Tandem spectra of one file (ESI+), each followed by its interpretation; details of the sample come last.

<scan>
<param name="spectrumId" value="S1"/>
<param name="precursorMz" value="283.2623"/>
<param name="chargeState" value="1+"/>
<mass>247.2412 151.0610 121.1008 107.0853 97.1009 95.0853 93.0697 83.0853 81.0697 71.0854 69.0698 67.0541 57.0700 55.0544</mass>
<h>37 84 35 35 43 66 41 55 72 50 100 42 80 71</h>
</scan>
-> Lipid FA 18:1 (C18H34O2, [M+H]+), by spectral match. Elutes at 0.1 min.
Annotated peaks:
m/z 55.0544 C4H7+
m/z 57.0700 C4H9+
m/z 67.0541 C5H7+
m/z 69.0698 C5H9+
m/z 71.0854 C5H11+
m/z 81.0697 C6H9+
m/z 83.0853 C6H11+
m/z 93.0697 C7H9+
m/z 95.0853 C7H11+
m/z 97.1009 C7H13+
m/z 107.0853 C8H11+
m/z 121.1008 C9H13+
m/z 247.2412 C18H31+ (loss of 2 H2O)

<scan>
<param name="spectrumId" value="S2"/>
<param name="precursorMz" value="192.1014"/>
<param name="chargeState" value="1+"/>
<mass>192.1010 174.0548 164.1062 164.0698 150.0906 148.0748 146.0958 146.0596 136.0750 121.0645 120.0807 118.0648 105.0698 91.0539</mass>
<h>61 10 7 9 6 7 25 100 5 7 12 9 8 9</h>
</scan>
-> Composition C11H14NO2+; not identified further. Elutes at 0.2 min.
Annotated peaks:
m/z 91.0539 C7H7+
m/z 105.0698 C8H9+ (loss of C3H5NO2)
m/z 118.0648 C8H8N+ (loss of C3H6O2)
m/z 120.0807 C8H10N+ (loss of C3H4O2)
m/z 121.0645 C8H9O+ (loss of C3H5NO)
m/z 136.0750 C8H10NO+ (loss of C3H4O)
m/z 146.0596 C9H8NO+ (loss of C2H6O)
m/z 146.0958 C10H12N+ (loss of CH2O2)
m/z 148.0748 C9H10NO+ (loss of C2H4O)
m/z 150.0906 C9H12NO+ (loss of C2H2O)
m/z 164.0698 C9H10NO2+ (loss of C2H4)
m/z 164.1062 C10H14NO+ (loss of CO)
m/z 192.1010 C11H14NO2+ (precursor)

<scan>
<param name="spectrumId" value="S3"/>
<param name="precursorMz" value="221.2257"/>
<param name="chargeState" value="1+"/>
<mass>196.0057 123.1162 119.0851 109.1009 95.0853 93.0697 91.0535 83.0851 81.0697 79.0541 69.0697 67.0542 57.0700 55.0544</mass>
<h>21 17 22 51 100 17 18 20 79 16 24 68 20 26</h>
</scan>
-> Composition C16H29+; not identified further. Elutes at 0.2 min.
Annotated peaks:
m/z 55.0544 C4H7+
m/z 57.0700 C4H9+
m/z 67.0542 C5H7+
m/z 69.0697 C5H9+
m/z 79.0541 C6H7+
m/z 81.0697 C6H9+
m/z 83.0851 C6H11+
m/z 93.0697 C7H9+
m/z 95.0853 C7H11+
m/z 109.1009 C8H13+
m/z 123.1162 C9H15+ (loss of C7H14)

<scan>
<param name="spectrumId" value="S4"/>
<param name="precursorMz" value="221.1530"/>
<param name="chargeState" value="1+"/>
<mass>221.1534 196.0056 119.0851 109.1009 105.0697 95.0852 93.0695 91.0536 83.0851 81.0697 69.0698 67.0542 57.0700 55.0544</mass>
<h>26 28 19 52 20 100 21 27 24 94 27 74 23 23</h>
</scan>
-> Composition C14H21O2+; not identified further. Elutes at 0.2 min.
Annotated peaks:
m/z 55.0544 C4H7+
m/z 57.0700 C4H9+
m/z 67.0542 C5H7+
m/z 69.0698 C5H9+
m/z 81.0697 C6H9+
m/z 83.0851 C6H11+
m/z 91.0536 C7H7+
m/z 93.0695 C7H9+
m/z 95.0852 C7H11+
m/z 105.0697 C8H9+
m/z 109.1009 C8H13+
m/z 119.0851 C9H11+
m/z 221.1534 C14H21O2+ (precursor)

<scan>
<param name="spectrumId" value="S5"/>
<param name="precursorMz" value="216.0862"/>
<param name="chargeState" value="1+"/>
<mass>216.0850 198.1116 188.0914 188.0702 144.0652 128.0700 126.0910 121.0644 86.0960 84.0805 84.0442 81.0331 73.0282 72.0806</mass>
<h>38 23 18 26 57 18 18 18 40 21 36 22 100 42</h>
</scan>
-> Composition C9H14NO5+; not identified further. Elutes at 0.2 min.
Annotated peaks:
m/z 72.0806 C4H10N+
m/z 73.0282 C3H5O2+
m/z 81.0331 C5H5O+
m/z 84.0442 C4H6NO+
m/z 84.0805 C5H10N+
m/z 86.0960 C5H12N+
m/z 121.0644 C8H9O+ (loss of CH5NO4)
m/z 126.0910 C7H12NO+ (loss of C2H2O4)
m/z 128.0700 C6H10NO2+ (loss of C3H4O3)
m/z 144.0652 C6H10NO3+ (loss of C3H4O2)
m/z 188.0914 C8H14NO4+ (loss of CO)
m/z 216.0850 C9H14NO5+ (precursor)

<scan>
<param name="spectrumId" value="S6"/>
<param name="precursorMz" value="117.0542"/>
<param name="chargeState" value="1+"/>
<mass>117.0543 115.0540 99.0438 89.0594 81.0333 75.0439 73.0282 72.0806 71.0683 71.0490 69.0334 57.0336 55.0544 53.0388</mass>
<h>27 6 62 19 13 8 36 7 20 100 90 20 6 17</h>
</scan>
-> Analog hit: Monomethyl glutaric acid | COC(=O)CCCC(=O)O | [M+H-H2O]+ | delta -12.0000 | -C. That gives C5H9O3+. The scaffold is a hypothesis. Elutes at 0.2 min.
Annotated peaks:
m/z 53.0388 C4H5+ (loss of CH2O2 + H2O)
m/z 55.0544 C4H7+ (loss of CH2O3)
m/z 57.0336 C3H5O+ (loss of C2H4O2)
m/z 69.0334 C4H5O+ (loss of CH4O2)
m/z 71.0490 C4H7O+ (loss of CH2O2)
m/z 73.0282 C3H5O2+ (loss of C2H4O)
m/z 81.0333 C5H5O+ (loss of 2 H2O)
m/z 99.0438 C5H7O2+ (loss of H2O)
m/z 117.0543 C5H9O3+ (precursor)

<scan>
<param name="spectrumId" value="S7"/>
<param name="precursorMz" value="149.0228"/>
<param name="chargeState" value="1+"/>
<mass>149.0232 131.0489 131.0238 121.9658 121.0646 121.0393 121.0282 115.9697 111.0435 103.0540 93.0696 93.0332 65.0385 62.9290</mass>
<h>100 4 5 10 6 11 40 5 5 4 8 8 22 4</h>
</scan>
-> Composition C8H5O3+; not identified further. Possibly formed in the source. Elutes at 0.2 min.
Annotated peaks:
m/z 65.0385 C5H5+ (loss of C3O3)
m/z 93.0332 C6H5O+ (loss of C2O2)
m/z 121.0282 C7H5O2+ (loss of CO)
m/z 149.0232 C8H5O3+ (precursor)

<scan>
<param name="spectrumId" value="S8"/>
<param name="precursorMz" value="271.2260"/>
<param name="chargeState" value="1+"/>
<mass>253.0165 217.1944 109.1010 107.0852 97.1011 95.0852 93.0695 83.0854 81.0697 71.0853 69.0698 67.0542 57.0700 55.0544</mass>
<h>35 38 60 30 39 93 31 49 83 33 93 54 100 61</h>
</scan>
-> Composition C16H31O3+; not identified further. Elutes at 0.4 min.
Annotated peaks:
m/z 55.0544 C4H7+
m/z 57.0700 C4H9+
m/z 67.0542 C5H7+
m/z 69.0698 C5H9+
m/z 71.0853 C5H11+
m/z 81.0697 C6H9+
m/z 83.0854 C6H11+
m/z 93.0695 C7H9+
m/z 95.0852 C7H11+
m/z 97.1011 C7H13+
m/z 107.0852 C8H11+
m/z 109.1010 C8H13+
m/z 217.1944 C16H25+ (loss of 3 H2O)

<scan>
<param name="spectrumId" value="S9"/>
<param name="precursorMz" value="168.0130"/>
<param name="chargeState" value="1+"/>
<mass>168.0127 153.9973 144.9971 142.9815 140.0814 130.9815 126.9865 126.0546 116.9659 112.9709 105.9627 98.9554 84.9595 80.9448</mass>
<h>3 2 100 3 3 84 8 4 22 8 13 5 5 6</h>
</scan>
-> Not annotated. Elutes at 0.5 min.

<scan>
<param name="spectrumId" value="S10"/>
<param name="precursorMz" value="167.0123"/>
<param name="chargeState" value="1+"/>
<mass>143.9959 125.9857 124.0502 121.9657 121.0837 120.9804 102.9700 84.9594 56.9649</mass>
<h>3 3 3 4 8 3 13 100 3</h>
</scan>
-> No annotation. Elutes at 0.7 min.

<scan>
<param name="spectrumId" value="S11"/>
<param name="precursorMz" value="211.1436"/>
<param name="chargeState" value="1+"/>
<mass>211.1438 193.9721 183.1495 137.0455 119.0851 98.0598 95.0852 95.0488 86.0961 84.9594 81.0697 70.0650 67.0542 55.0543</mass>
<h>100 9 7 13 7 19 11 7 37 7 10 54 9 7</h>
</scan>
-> Likely formula C11H18N2O2 ([M+H]+, ion C11H19N2O2+). Elutes at 2.0 min.
Candidates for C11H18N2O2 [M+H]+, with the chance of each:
Cyclo(proline-leucine), CC(C)CC1NC(=O)C2CCCN2C1=O (0.48)
something else (0.52)
Annotated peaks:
m/z 55.0543 C4H7+
m/z 67.0542 C5H7+
m/z 70.0650 C4H8N+
m/z 81.0697 C6H9+
m/z 86.0961 C5H12N+
m/z 95.0488 C6H7O+
m/z 95.0852 C7H11+
m/z 98.0598 C5H8NO+
m/z 119.0851 C9H11+ (loss of C2H8N2O2)
m/z 183.1495 C10H19N2O+ (loss of CO)
m/z 211.1438 C11H19N2O2+ (precursor)

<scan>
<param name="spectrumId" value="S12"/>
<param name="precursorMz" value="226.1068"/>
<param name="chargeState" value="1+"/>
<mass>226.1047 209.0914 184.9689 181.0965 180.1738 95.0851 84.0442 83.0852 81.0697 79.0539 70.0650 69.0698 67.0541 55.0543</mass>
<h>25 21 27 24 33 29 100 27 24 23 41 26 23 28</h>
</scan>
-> Composition C11H16NO4+; not identified further. Elutes at 2.2 min.
Annotated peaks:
m/z 55.0543 C4H7+
m/z 67.0541 C5H7+
m/z 69.0698 C5H9+
m/z 70.0650 C4H8N+
m/z 79.0539 C6H7+
m/z 81.0697 C6H9+
m/z 83.0852 C6H11+
m/z 84.0442 C4H6NO+
m/z 95.0851 C7H11+
m/z 226.1047 C11H16NO4+ (precursor)

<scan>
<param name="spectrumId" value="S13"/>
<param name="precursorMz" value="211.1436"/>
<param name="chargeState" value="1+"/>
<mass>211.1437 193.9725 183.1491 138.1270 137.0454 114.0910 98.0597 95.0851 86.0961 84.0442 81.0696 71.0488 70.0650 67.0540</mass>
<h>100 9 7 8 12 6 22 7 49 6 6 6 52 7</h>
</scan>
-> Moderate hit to Cyclo(proline-leucine), CC(C)CC1NC(=O)C2CCCN2C1=O; C11H18N2O2 as [M+H]+. The formula is firmer than the structure. Elutes at 2.3 min.
Annotated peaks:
m/z 70.0650 C4H8N+
m/z 86.0961 C5H12N+
m/z 98.0597 C5H8NO+
m/z 114.0910 C6H12NO+ (loss of C5H7NO)
m/z 138.1270 C9H16N+ (loss of C2H3NO2)
m/z 183.1491 C10H19N2O+ (loss of CO)
m/z 211.1437 C11H19N2O2+ (precursor)

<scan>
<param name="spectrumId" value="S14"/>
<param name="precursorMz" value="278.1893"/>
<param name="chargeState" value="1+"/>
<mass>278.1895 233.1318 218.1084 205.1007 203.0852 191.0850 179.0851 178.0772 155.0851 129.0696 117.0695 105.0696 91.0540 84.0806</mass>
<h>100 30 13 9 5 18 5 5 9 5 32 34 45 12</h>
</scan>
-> Level 2: Amitriptyline | C20H23N | [M+H]+ | CN(C)CCC=C1c2ccccc2CCc2ccccc21. Elutes at 2.6 min.
Annotated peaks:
m/z 84.0806 C5H10N+
m/z 91.0540 C7H7+ benzyl/tropylium
m/z 105.0696 C8H9+
m/z 117.0695 C9H9+
m/z 129.0696 C10H9+
m/z 155.0851 C12H11+
m/z 178.0772 C14H10+•
m/z 179.0851 C14H11+ (loss of C6H13N)
m/z 191.0850 C15H11+ (loss of C5H13N)
m/z 205.1007 C16H13+ (piece *C=C1c2ccccc2CCc2ccccc21)
m/z 218.1084 C17H14+•
m/z 233.1318 C18H17+ (loss of C2H7N)
m/z 278.1895 C20H24N+ (precursor)

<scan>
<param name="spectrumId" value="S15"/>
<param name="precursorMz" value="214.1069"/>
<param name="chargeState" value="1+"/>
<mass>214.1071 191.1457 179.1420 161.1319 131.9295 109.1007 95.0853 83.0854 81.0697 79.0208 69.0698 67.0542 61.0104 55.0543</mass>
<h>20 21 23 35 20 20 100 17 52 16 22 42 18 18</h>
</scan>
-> Composition C10H16NO4+; not identified further. Elutes at 2.6 min.
Annotated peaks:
m/z 55.0543 C4H7+
m/z 67.0542 C5H7+
m/z 69.0698 C5H9+
m/z 81.0697 C6H9+
m/z 83.0854 C6H11+
m/z 95.0853 C7H11+
m/z 109.1007 C8H13+
m/z 214.1071 C10H16NO4+ (precursor)

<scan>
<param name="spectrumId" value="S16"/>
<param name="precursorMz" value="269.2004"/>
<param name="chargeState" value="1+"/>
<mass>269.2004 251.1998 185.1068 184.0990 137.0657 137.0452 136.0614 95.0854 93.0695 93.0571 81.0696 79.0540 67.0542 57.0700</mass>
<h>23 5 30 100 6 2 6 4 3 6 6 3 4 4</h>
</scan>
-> 6PPD, CC(C)CC(C)Nc1ccc(Nc2ccccc2)cc1 or a close isomer (C18H24N2, [M+H]+). Elutes at 2.6 min.
Candidates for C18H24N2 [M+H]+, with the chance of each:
6PPD, CC(C)CC(C)Nc1ccc(Nc2ccccc2)cc1 (0.48)
something else (0.52)
Annotated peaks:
m/z 81.0696 C6H9+
m/z 184.0990 C12H12N2+•
m/z 185.1068 C12H13N2+ (loss of C6H12)
m/z 269.2004 C18H25N2+ (precursor)

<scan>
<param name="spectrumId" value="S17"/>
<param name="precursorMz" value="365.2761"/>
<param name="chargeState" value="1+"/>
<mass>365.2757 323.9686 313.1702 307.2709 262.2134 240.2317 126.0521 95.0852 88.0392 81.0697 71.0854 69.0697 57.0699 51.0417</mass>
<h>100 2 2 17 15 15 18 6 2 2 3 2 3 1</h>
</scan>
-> Lauramidopropyl betaine, CCCCCCCCCCCC(=O)NCCC[N+](C)(C)CC(=O)[O-] or a close isomer (C19H38N2O3, [M+Na]+). Elutes at 2.7 min.
Candidates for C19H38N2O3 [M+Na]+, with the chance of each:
Lauramidopropyl betaine, CCCCCCCCCCCC(=O)NCCC[N+](C)(C)CC(=O)[O-] (0.91)
something else (0.09)
Annotated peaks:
m/z 57.0699 C4H9+
m/z 69.0697 C5H9+
m/z 71.0854 C5H11+
m/z 81.0697 C6H9+
m/z 88.0392 C3H6NO2+
m/z 95.0852 C7H11+
m/z 126.0521 C4H9NNaO2+
m/z 240.2317 C15H30NO+
m/z 262.2134 C15H29NNaO+
m/z 307.2709 C17H36N2NaO+ (loss of C2H2O2)
m/z 365.2757 C19H38N2NaO3+ (precursor)

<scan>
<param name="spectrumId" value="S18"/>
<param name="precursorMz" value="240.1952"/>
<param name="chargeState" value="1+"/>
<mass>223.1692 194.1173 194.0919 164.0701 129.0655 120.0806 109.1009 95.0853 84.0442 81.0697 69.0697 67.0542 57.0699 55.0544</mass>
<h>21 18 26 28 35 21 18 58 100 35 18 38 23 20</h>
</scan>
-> Composition C14H26NO2+; not identified further. Elutes at 2.7 min.
Annotated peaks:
m/z 55.0544 C4H7+
m/z 57.0699 C4H9+
m/z 67.0542 C5H7+
m/z 69.0697 C5H9+
m/z 81.0697 C6H9+
m/z 95.0853 C7H11+
m/z 109.1009 C8H13+
m/z 223.1692 C14H23O2+ (loss of NH3)

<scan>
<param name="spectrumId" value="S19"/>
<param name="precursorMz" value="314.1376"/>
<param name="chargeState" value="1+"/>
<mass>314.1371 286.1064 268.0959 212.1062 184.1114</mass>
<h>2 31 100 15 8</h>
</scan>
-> [M+H]+ of C18H19NO4: Coumarin 314, CCOC(=O)c1cc2cc3c4c(c2oc1=O)CCCN4CCC3. Elutes at 2.8 min.
Candidates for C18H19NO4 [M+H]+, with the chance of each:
Coumarin 314, CCOC(=O)c1cc2cc3c4c(c2oc1=O)CCCN4CCC3 (0.90)
something else (0.10)
Annotated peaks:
m/z 184.1114 C13H14N+
m/z 212.1062 C14H14NO+
m/z 268.0959 C16H14NO3+ (loss of C2H6O)
m/z 286.1064 C16H16NO4+ (loss of C2H4)
m/z 314.1371 C18H20NO4+ (precursor)

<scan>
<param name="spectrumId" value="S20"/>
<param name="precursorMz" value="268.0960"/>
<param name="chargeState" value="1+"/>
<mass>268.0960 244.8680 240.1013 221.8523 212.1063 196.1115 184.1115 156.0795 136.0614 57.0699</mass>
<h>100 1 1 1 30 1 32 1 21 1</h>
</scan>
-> Composition C16H14NO3+; not identified further. Possibly formed in the source. Elutes at 2.8 min.
Annotated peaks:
m/z 184.1115 C13H14N+ (loss of C3O3)
m/z 212.1063 C14H14NO+ (loss of C2O2)
m/z 240.1013 C15H14NO2+ (loss of CO)
m/z 268.0960 C16H14NO3+ (precursor)

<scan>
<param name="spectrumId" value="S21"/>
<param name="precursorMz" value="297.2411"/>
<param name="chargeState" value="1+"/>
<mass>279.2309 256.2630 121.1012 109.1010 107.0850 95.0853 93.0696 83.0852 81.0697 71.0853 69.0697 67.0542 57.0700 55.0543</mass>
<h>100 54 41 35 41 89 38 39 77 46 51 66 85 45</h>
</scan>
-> Composition C18H33O3+; not identified further. Elutes at 2.9 min.
Annotated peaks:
m/z 55.0543 C4H7+
m/z 57.0700 C4H9+
m/z 67.0542 C5H7+
m/z 69.0697 C5H9+
m/z 71.0853 C5H11+
m/z 81.0697 C6H9+
m/z 83.0852 C6H11+
m/z 93.0696 C7H9+
m/z 95.0853 C7H11+
m/z 107.0850 C8H11+
m/z 109.1010 C8H13+
m/z 121.1012 C9H13+
m/z 279.2309 C18H31O2+ (loss of H2O)

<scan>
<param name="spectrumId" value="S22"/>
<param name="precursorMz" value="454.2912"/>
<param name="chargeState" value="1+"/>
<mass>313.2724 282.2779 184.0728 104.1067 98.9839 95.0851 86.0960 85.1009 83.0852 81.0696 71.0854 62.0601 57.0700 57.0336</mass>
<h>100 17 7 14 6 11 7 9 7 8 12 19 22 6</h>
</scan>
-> Composition C21H45NO7P+; not identified further. Elutes at 2.9 min.
Annotated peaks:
m/z 57.0336 C3H5O+
m/z 57.0700 C4H9+
m/z 62.0601 C2H8NO+
m/z 71.0854 C5H11+
m/z 81.0696 C6H9+
m/z 83.0852 C6H11+
m/z 85.1009 C6H13+
m/z 86.0960 C5H12N+
m/z 95.0851 C7H11+
m/z 98.9839 H4O4P+
m/z 104.1067 C5H14NO+
m/z 184.0728 C5H15NO4P+
m/z 282.2779 C18H36NO+
m/z 313.2724 C19H37O3+

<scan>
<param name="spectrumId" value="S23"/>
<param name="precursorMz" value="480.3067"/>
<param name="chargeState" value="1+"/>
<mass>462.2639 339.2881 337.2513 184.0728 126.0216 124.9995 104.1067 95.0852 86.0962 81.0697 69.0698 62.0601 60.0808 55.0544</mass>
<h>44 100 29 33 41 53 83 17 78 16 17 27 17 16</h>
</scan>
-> Composition C23H47NO7P+; not identified further. Elutes at 2.9 min.
Annotated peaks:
m/z 55.0544 C4H7+
m/z 60.0808 C3H10N+
m/z 62.0601 C2H8NO+
m/z 69.0698 C5H9+
m/z 81.0697 C6H9+
m/z 86.0962 C5H12N+
m/z 95.0852 C7H11+
m/z 104.1067 C5H14NO+
m/z 124.9995 C2H6O4P+
m/z 184.0728 C5H15NO4P+
m/z 339.2881 C21H39O3+

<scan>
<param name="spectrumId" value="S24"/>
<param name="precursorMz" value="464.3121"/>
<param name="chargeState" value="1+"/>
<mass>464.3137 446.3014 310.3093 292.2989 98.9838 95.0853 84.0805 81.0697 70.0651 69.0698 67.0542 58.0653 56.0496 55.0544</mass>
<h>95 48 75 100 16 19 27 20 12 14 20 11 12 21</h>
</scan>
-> Likely formula C23H46NO6P ([M+H]+, ion C23H47NO6P+). Elutes at 3.0 min.
Candidates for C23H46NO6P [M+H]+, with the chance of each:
CCCCCC=CCC=CCCCCCCCCNCCOP(=O)(O)OCC(O)CO (in silico) (0.13)
something else (0.87)
Annotated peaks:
m/z 55.0544 C4H7+
m/z 56.0496 C3H6N+
m/z 58.0653 C3H8N+
m/z 67.0542 C5H7+
m/z 69.0698 C5H9+
m/z 70.0651 C4H8N+
m/z 81.0697 C6H9+
m/z 84.0805 C5H10N+
m/z 95.0853 C7H11+
m/z 98.9838 H4O4P+
m/z 292.2989 C20H38N+
m/z 310.3093 C20H40NO+
m/z 446.3014 C23H45NO5P+ (loss of H2O)
m/z 464.3137 C23H47NO6P+ (precursor)

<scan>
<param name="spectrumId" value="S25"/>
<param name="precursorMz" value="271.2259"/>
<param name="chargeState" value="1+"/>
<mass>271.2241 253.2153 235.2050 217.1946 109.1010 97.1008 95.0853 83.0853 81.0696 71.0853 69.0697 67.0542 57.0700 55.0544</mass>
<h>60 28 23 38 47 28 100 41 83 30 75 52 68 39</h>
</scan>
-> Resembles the [M+H]+ spectrum of FA 16:1 (m/z 255.2319); the precursor differs by +O. That gives C16H30O3 ([M+H]+). Probably an extra oxygen (hydroxylated or oxidized form); the site is not known. The scaffold is a hypothesis. Elutes at 3.0 min.
Annotated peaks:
m/z 55.0544 C4H7+
m/z 57.0700 C4H9+
m/z 67.0542 C5H7+
m/z 69.0697 C5H9+
m/z 71.0853 C5H11+
m/z 81.0696 C6H9+
m/z 83.0853 C6H11+
m/z 95.0853 C7H11+
m/z 97.1008 C7H13+
m/z 109.1010 C8H13+
m/z 253.2153 C16H29O2+ (loss of H2O)
m/z 271.2241 C16H31O3+ (precursor)

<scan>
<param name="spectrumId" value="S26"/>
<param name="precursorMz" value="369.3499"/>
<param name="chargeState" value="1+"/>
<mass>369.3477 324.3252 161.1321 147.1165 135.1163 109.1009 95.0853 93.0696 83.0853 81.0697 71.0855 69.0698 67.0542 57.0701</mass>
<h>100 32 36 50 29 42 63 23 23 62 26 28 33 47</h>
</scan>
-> Unassigned. Elutes at 3.1 min.

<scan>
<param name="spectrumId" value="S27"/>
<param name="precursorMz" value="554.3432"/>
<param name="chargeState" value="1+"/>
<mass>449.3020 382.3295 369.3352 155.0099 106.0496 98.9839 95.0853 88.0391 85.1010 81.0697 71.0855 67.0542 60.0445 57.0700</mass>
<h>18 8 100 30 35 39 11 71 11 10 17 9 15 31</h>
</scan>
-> [M+H]+ of LPS 20:0, C26H52NO9P. Elutes at 3.1 min.
Annotated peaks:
m/z 57.0700 C4H9+
m/z 60.0445 C2H6NO+
m/z 67.0542 C5H7+
m/z 71.0855 C5H11+
m/z 81.0697 C6H9+
m/z 85.1010 C6H13+
m/z 88.0391 C3H6NO2+
m/z 95.0853 C7H11+
m/z 98.9839 H4O4P+
m/z 106.0496 C3H8NO3+
m/z 155.0099 C3H8O5P+
m/z 369.3352 C23H45O3+
m/z 382.3295 C23H44NO3+
m/z 449.3020 C23H46O6P+

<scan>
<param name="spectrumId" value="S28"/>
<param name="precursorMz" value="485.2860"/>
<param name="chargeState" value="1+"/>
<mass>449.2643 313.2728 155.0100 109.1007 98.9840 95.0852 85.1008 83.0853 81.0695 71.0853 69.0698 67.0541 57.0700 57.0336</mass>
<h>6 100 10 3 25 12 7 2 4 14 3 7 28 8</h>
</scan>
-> [M+H]+ of LPG 16:0, C22H45O9P. Elutes at 3.2 min.
Annotated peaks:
m/z 57.0336 C3H5O+
m/z 57.0700 C4H9+
m/z 67.0541 C5H7+
m/z 71.0853 C5H11+
m/z 85.1008 C6H13+
m/z 95.0852 C7H11+
m/z 98.9840 H4O4P+
m/z 155.0100 C3H8O5P+
m/z 313.2728 C19H37O3+
m/z 449.2643 C22H42O7P+ (loss of 2 H2O)

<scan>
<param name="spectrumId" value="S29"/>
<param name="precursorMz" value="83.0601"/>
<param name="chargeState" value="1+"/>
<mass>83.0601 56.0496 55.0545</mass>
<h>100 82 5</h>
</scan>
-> Composition C4H7N2+; not identified further. Elutes at 3.2 min.
Candidates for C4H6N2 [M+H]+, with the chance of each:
Fomepizole, Cc1cn[nH]c1 (0.16)
4-methylimidazole, Cc1cnc[nH]1 (0.05)
1-Methylimidazole, Cn1ccnc1 (0.05)
2-Methylimidazole, Cc1ncc[nH]1 (0.05)
something else (0.69)
Annotated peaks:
m/z 56.0496 C3H6N+ (loss of HCN)
m/z 83.0601 C4H7N2+ (precursor)

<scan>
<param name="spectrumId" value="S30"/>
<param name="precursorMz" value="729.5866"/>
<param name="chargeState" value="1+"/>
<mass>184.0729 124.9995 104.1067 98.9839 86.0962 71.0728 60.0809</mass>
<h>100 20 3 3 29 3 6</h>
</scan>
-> Level 3: SM 36:2;O2 | C41H81N2O6P | [M+H]+. Only the total of carbons and double bonds is known. Elutes at 3.3 min.
Annotated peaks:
m/z 60.0809 C3H10N+
m/z 86.0962 C5H12N+
m/z 124.9995 C2H6O4P+
m/z 184.0729 C5H15NO4P+

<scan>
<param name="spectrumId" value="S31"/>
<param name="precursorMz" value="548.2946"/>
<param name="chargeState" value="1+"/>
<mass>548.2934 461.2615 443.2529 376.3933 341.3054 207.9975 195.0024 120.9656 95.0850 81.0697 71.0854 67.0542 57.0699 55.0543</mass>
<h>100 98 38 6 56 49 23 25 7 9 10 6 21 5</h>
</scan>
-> [M+Na]+ of LPS 18:0, C24H48NO9P. Elutes at 3.3 min.
Annotated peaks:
m/z 55.0543 C4H7+
m/z 57.0699 C4H9+
m/z 67.0542 C5H7+
m/z 71.0854 C5H11+
m/z 81.0697 C6H9+
m/z 95.0850 C7H11+
m/z 195.0024 C3H9NaO6P+
m/z 207.9975 C3H8NNaO6P+
m/z 443.2529 C21H41NaO6P+
m/z 461.2615 C21H43NaO7P+ (loss of C3H5NO2)
m/z 548.2934 C24H48NNaO9P+ (precursor)

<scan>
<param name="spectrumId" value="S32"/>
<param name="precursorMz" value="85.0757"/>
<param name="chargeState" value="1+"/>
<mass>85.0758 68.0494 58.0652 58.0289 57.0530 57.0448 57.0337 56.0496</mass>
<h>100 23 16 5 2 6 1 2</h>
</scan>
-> Composition C4H9N2+; not identified further. Elutes at 3.4 min.
Candidates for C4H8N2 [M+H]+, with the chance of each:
4-aminobutanenitrile, N#CCCCN (0.11)
2-methylpropane-1,3-diimine, CC(C=N)C=N (0.04)
something else (0.85)
Annotated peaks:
m/z 56.0496 C3H6N+ (loss of CH3N)
m/z 57.0448 C2H5N2+ (loss of C2H4)
m/z 58.0652 C3H8N+ (loss of HCN)
m/z 68.0494 C4H6N+ (loss of NH3)
m/z 85.0758 C4H9N2+ (precursor)

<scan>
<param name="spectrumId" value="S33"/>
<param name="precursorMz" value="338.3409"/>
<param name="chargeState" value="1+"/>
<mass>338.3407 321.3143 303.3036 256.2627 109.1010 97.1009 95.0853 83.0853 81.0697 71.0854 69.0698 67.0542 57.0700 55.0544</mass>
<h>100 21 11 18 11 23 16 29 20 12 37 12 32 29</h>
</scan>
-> Likely formula C22H43NO ([M+H]+, ion C22H44NO+). Elutes at 3.5 min.
Annotated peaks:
m/z 55.0544 C4H7+
m/z 57.0700 C4H9+
m/z 67.0542 C5H7+
m/z 69.0698 C5H9+
m/z 71.0854 C5H11+
m/z 81.0697 C6H9+
m/z 83.0853 C6H11+
m/z 95.0853 C7H11+
m/z 97.1009 C7H13+
m/z 109.1010 C8H13+
m/z 256.2627 C16H34NO+ (loss of C6H10)
m/z 303.3036 C22H39+ (loss of H2O + NH3)
m/z 321.3143 C22H41O+ (loss of NH3)
m/z 338.3407 C22H44NO+ (precursor)

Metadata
Instrument: Q Exactive
Method: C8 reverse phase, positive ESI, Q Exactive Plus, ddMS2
Run type: blank
Data set: Mice GIMap Stomach Positive
Repository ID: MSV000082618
